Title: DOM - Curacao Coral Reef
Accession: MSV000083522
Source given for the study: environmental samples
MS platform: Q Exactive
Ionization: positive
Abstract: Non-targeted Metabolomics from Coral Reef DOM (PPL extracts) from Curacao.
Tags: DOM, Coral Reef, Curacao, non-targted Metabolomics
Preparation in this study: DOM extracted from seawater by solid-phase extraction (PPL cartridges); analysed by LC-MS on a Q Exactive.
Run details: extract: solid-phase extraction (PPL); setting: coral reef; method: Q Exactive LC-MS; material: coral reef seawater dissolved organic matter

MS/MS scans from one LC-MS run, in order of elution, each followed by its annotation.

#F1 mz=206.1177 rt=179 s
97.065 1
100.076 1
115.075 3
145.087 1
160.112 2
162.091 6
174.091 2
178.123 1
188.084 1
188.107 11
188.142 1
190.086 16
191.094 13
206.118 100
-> Ion formula C12H16NO2+; adduct and structure open.
Peak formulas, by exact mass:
- 206.118 C12H16NO2+ precursor
- 191.094 C11H13NO2+•
- 190.086 C11H12NO2+ loss of CH4
- 188.107 C12H14NO+ loss of H2O
- 178.123 C11H16NO+ loss of CO
- 174.091 C11H12NO+ loss of CH4O
- 162.091 C10H12NO+ loss of C2H4O
- 160.112 C11H14N+ loss of CH2O2
- 115.075 C6H11O2+ loss of C6H5N
- 100.076 C5H10NO+
- 97.065 C6H9O+

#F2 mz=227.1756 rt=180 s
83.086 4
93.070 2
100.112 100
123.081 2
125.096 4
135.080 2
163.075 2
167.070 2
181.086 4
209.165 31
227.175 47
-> Ion formula C12H23N2O2+; adduct and structure open.
Peak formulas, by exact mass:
- 227.175 C12H23N2O2+ precursor
- 209.165 C12H21N2O+ loss of H2O
- 100.112 C6H14N+
- 83.086 C6H11+

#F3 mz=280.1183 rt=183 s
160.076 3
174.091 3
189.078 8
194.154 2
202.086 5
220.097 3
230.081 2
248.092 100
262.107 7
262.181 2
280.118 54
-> Ion formula C14H18NO5+; adduct and structure open.
Peak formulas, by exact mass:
- 280.118 C14H18NO5+ precursor
- 262.107 C14H16NO4+ loss of H2O
- 248.092 C13H14NO4+ loss of CH4O
- 202.086 C12H12NO2+ loss of C2H6O3

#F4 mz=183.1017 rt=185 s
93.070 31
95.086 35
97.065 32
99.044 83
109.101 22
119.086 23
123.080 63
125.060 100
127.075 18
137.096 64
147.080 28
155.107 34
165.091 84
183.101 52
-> Ion formula C10H15O3+; adduct and structure open.
Peak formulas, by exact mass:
- 183.101 C10H15O3+ precursor
- 165.091 C10H13O2+ loss of H2O
- 155.107 C9H15O2+ loss of CO
- 147.080 C10H11O+ loss of 2 H2O
- 137.096 C9H13O+ loss of CH2O2
- 127.075 C7H11O2+ loss of C3H4O
- 125.060 C7H9O2+ loss of C3H6O
- 123.080 C8H11O+ loss of C2H4O2
- 119.086 C9H11+ loss of CH2O2 + H2O
- 109.101 C8H13+ loss of C2H2O3
- 99.044 C5H7O2+ loss of C5H8O
- 97.065 C6H9O+ loss of C4H6O2
- 95.086 C7H11+ loss of C3H4O3
- 93.070 C7H9+ loss of C3H6O3

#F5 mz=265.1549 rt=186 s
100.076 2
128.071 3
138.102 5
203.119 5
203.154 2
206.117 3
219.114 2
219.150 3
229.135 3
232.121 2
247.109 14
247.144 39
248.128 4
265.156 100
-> Ion formula C14H21N2O3+; adduct and structure open.
Peak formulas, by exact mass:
- 265.156 C14H21N2O3+ precursor
- 248.128 C14H18NO3+ loss of NH3
- 247.144 C14H19N2O2+ loss of H2O
- 206.117 C12H16NO2+ loss of C2H5NO
- 203.154 C13H19N2+ loss of CH2O3
- 203.119 C12H15N2O+ loss of C2H6O2
- 128.071 C6H10NO2+
- 100.076 C5H10NO+

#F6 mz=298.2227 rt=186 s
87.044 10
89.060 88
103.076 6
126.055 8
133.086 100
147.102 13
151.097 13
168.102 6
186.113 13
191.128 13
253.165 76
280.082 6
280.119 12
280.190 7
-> Ion C13H32NO6+, likely [M+NH4]+ of C13H28O6; structure open. Likely class: Organooxygen compounds.
Peak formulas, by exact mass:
- 253.165 C11H25O6+ loss of C2H7N
- 151.097 C6H15O4+
- 147.102 C7H15O3+
- 133.086 C6H13O3+
- 103.076 C5H11O2+
- 89.060 C4H9O2+
- 87.044 C4H7O2+

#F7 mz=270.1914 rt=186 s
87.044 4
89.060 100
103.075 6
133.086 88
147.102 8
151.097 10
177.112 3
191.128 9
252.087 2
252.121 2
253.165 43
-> Ion C11H28NO6+, likely [M+NH4]+ of C11H24O6; structure open. Likely class: Organooxygen compounds.
Ranked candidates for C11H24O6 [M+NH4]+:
- 0.10 CC(CO)OCCOCCOCCOCCO (in silico)
- 0.10 CC(O)COCCOCCOCCOCCO
- 0.07 2,5,8,11,14-Pentaoxahexadecan-16-ol, COCCOCCOCCOCCOCCO
- 0.73 none of these
Peak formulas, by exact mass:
- 253.165 C11H25O6+ loss of NH3
- 191.128 C9H19O4+ loss of C2H9NO2
- 151.097 C6H15O4+
- 147.102 C7H15O3+
- 133.086 C6H13O3+
- 103.075 C5H11O2+
- 89.060 C4H9O2+

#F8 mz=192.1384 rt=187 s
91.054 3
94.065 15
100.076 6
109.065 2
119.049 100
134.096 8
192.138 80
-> Best structure, with high confidence: DEET, CCN(CC)C(=O)c1cccc(C)c1 (C12H17NO, [M+H]+). Likely class: Benzene and substituted derivatives.
Ranked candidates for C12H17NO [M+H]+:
- 0.92 DEET, CCN(CC)C(=O)c1cccc(C)c1
- 0.08 none of these
Peak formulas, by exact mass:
- 192.138 C12H18NO+ precursor
- 134.096 C9H12N+ loss of C3H6O
- 119.049 C8H7O+ (*C(=O)c1cccc(C)c1)
- 100.076 C5H10NO+ (*C(=O)N(CC)CC)
- 94.065 C6H8N+ loss of C6H10O

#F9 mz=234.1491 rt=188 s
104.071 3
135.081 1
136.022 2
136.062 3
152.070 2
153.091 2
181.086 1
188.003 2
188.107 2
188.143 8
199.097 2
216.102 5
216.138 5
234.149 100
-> Ion formula C14H20NO2+; adduct and structure open.
Peak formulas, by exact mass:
- 234.149 C14H20NO2+ precursor
- 216.138 C14H18NO+ loss of H2O
- 188.143 C13H18N+ loss of CH2O2
- 188.107 C12H14NO+ loss of C2H6O
- 153.091 C9H13O2+ loss of C5H7N
- 152.070 C8H10NO2+ loss of C6H10
- 135.081 C9H11O+ loss of C5H9NO
- 104.071 C4H10NO2+

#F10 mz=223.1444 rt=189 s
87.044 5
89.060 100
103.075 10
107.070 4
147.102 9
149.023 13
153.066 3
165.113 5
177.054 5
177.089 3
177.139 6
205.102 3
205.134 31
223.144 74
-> Ion formula C12H19N2O2+; adduct and structure open.
Peak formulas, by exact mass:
- 223.144 C12H19N2O2+ precursor
- 205.134 C12H17N2O+ loss of H2O
- 177.139 C11H17N2+ loss of CH2O2
- 103.075 C5H11O2+
- 87.044 C4H7O2+

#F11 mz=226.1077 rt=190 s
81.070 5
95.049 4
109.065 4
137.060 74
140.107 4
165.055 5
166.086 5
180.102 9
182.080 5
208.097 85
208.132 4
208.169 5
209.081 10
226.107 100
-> Ion C11H16NO4+, likely [M+H]+ of C11H15NO4; structure open.
Peak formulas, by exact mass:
- 226.107 C11H16NO4+ precursor
- 209.081 C11H13O4+ loss of NH3
- 208.097 C11H14NO3+ loss of H2O
- 180.102 C10H14NO2+ loss of CH2O2
- 166.086 C9H12NO2+ loss of C2H4O2
- 165.055 C9H9O3+ loss of C2H7NO
- 140.107 C8H14NO+ loss of C3H2O3
- 137.060 C8H9O2+ loss of C3H7NO2
- 109.065 C7H9O+
- 95.049 C6H7O+
- 81.070 C6H9+

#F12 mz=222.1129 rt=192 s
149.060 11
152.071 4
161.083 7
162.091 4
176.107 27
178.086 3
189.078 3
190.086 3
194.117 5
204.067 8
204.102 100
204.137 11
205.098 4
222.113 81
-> Ion formula C12H16NO3+; adduct and structure open.
Peak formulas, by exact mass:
- 222.113 C12H16NO3+ precursor
- 204.102 C12H14NO2+ loss of H2O
- 194.117 C11H16NO2+ loss of CO
- 176.107 C11H14NO+ loss of CH2O2
- 149.060 C9H9O2+ loss of C3H7NO

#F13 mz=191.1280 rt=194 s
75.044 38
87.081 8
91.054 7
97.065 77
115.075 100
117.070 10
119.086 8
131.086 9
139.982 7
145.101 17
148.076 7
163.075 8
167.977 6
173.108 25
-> Ion formula C9H19O4+; adduct and structure open.
Peak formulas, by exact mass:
- 119.086 C9H11+ loss of H8O4
- 115.075 C6H11O2+ loss of C3H8O2
- 97.065 C6H9O+ loss of C3H10O3
- 91.054 C7H7+
- 87.081 C5H11O+
- 75.044 C3H7O2+

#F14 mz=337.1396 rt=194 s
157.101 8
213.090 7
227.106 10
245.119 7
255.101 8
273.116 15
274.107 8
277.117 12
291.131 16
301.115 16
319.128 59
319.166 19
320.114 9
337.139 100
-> Ion formula C16H21N2O6+; adduct and structure open.
Peak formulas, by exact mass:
- 337.139 C16H21N2O6+ precursor
- 319.128 C16H19N2O5+ loss of H2O
- 274.107 C15H16NO4+ loss of CH5NO2
- 227.106 C15H15O2+
- 213.090 C14H13O2+
- 157.101 C12H13+

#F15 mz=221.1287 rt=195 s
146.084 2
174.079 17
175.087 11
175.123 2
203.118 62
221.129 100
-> Ion C12H17N2O2+, likely [M+H]+ of C12H16N2O2; structure open.
Peak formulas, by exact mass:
- 221.129 C12H17N2O2+ precursor
- 203.118 C12H15N2O+ loss of H2O
- 175.087 C10H11N2O+ loss of C2H6O
- 174.079 C10H10N2O+•

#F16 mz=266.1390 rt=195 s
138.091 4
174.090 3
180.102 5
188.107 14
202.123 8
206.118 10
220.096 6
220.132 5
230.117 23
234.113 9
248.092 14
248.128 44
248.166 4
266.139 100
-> Ion formula C14H20NO4+; adduct and structure open.
Peak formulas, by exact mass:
- 266.139 C14H20NO4+ precursor
- 248.128 C14H18NO3+ loss of H2O
- 234.113 C13H16NO3+ loss of CH4O
- 230.117 C14H16NO2+ loss of 2 H2O
- 220.132 C13H18NO2+ loss of CH2O2
- 220.096 C12H14NO3+ loss of C2H6O
- 206.118 C12H16NO2+ loss of C2H4O2
- 202.123 C13H16NO+ loss of CH2O2 + H2O
- 188.107 C12H14NO+ loss of C2H6O3
- 180.102 C10H14NO2+ loss of C4H6O2
- 138.091 C8H12NO+

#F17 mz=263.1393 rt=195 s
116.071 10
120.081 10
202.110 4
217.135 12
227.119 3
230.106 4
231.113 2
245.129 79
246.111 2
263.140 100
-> Ion formula C14H19N2O3+; adduct and structure open.
Peak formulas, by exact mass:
- 263.140 C14H19N2O3+ precursor
- 245.129 C14H17N2O2+ loss of H2O
- 120.081 C8H10N+
- 116.071 C5H10NO2+

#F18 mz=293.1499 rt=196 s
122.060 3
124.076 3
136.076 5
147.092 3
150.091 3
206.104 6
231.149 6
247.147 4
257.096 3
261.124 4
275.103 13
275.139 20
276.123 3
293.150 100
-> Ion formula C15H21N2O4+; adduct and structure open.
Peak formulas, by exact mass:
- 293.150 C15H21N2O4+ precursor
- 276.123 C15H18NO4+ loss of NH3
- 275.139 C15H19N2O3+ loss of H2O
- 261.124 C14H17N2O3+ loss of CH4O
- 231.149 C14H19N2O+ loss of CH2O3
- 150.091 C9H12NO+
- 147.092 C9H11N2+
- 136.076 C8H10NO+
- 124.076 C7H10NO+
- 122.060 C7H8NO+

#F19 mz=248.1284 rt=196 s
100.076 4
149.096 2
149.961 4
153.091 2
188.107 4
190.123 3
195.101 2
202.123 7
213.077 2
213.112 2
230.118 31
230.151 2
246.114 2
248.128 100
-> Ion formula C14H18NO3+; adduct and structure open.
Peak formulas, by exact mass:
- 248.128 C14H18NO3+ precursor
- 230.118 C14H16NO2+ loss of H2O
- 202.123 C13H16NO+ loss of CH2O2
- 195.101 C11H15O3+ loss of C3H3N
- 190.123 C12H16NO+ loss of C2H2O2
- 188.107 C12H14NO+ loss of C2H4O2
- 153.091 C9H13O2+ loss of C5H5NO
- 149.096 C10H13O+ loss of C4H5NO2
- 100.076 C5H10NO+

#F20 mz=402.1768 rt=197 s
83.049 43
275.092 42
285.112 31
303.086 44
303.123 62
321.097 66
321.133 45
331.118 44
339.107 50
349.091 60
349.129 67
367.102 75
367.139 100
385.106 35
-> Ion C18H28NO9+, likely [M+NH4]+ of C18H24O9; structure open.
Peak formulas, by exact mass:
- 367.139 C18H23O8+ loss of H2O + NH3
- 349.129 C18H21O7+ loss of 2 H2O + NH3
- 339.107 C16H19O8+ loss of C2H9NO
- 331.118 C18H19O6+ loss of H9NO3
- 321.133 C17H21O6+ loss of CH7NO3
- 321.097 C16H17O7+ loss of C2H11NO2
- 303.123 C17H19O5+ loss of CH9NO4
- 303.086 C16H15O6+ loss of C2H13NO3
- 285.112 C17H17O4+
- 275.092 C15H15O5+
- 83.049 C5H7O+
